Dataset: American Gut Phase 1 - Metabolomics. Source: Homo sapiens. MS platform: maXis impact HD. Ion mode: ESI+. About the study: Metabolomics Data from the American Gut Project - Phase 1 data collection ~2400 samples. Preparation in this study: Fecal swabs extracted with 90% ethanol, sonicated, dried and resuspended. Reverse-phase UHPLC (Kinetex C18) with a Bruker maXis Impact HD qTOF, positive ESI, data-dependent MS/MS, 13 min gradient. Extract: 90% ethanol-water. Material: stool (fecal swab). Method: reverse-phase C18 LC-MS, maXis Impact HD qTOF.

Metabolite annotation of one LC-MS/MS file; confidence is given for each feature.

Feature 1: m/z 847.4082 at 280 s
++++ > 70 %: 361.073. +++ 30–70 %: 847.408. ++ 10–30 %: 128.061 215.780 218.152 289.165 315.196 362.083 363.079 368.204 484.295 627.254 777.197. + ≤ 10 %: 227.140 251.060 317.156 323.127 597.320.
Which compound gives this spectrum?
The ion is C42H64NaO16+.
Peaks: 227.140 = C14H20NaO+; 289.165 = C14H25O6+; 315.196 = C20H27O3+; 317.156 = C13H26NaO7+; 323.127 = C20H19O4+; 361.073 = C12H18NaO11+; 484.295 = C31H41NaO3+•; 847.408 = C42H64NaO16+ precursor

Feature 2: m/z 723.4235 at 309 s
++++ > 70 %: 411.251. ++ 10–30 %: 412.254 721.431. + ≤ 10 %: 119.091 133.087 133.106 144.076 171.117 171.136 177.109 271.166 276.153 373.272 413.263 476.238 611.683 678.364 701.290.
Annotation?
Ion C40H52FN10O2+; neutral C40H51FN10O2, RDBE 20; structure open.
Peaks: 144.076 = C5H10N3O2+; 171.136 = C6H15N6+; 411.251 = C22H31N6O2+; 678.364 = C38H45FN9O2+ (loss of C2H7N)

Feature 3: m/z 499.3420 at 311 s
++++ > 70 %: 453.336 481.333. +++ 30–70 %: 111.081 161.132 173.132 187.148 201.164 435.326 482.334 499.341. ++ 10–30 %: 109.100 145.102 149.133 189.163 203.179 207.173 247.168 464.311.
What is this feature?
Likely formula C31H46O5 ([M+H]+, ion C31H47O5+). Likely class: Prenol lipids.
Peaks: 109.100 = C8H13+; 111.081 = C7H11O+; 145.102 = C11H13+; 149.133 = C11H17+; 161.132 = C12H17+; 173.132 = C13H17+; 187.148 = C14H19+; 189.163 = C14H21+; 201.164 = C15H21+; 203.179 = C15H23+; 207.173 = C14H23O+; 247.168 = C16H23O2+; 435.326 = C30H43O2+ (loss of CH2O2 + H2O); 453.336 = C30H45O3+ (loss of CH2O2); 481.333 = C31H45O4+ (loss of H2O); 499.341 = C31H47O5+ precursor

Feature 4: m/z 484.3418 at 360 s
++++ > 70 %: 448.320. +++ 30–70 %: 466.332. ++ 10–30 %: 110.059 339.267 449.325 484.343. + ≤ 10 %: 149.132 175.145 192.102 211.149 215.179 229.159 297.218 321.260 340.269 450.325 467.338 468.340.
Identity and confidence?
Likely formula C30H45NO4 ([M+H]+, ion C30H46NO4+). Likely class: Steroids and steroid derivatives.
Peaks: 110.059 = C6H8NO+; 149.132 = C11H17+; 192.102 = C11H14NO2+; 229.159 = C16H21O+; 339.267 = C24H35O+; 448.320 = C30H42NO2+ (loss of 2 H2O); 466.332 = C30H44NO3+ (loss of H2O); 484.343 = C30H46NO4+ precursor
Ranked candidates for C30H45NO4 [M+H]+: CC(CCC(=O)Nc1ccccc1O)C1CCC2C3CCC4CC(O)CCC4(C)C3CC(O)C12C (in silico), p=10%; other, p=90%

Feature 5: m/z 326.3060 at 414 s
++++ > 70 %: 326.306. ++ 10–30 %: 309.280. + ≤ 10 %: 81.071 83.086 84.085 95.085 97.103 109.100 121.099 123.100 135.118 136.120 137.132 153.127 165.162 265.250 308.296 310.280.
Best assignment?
The ion is C20H40NO2+.
Peaks: 83.086 = C6H11+; 95.085 = C7H11+; 109.100 = C8H13+; 137.132 = C10H17+; 153.127 = C10H17O+; 309.280 = C20H37O2+ (loss of NH3); 326.306 = C20H40NO2+ precursor
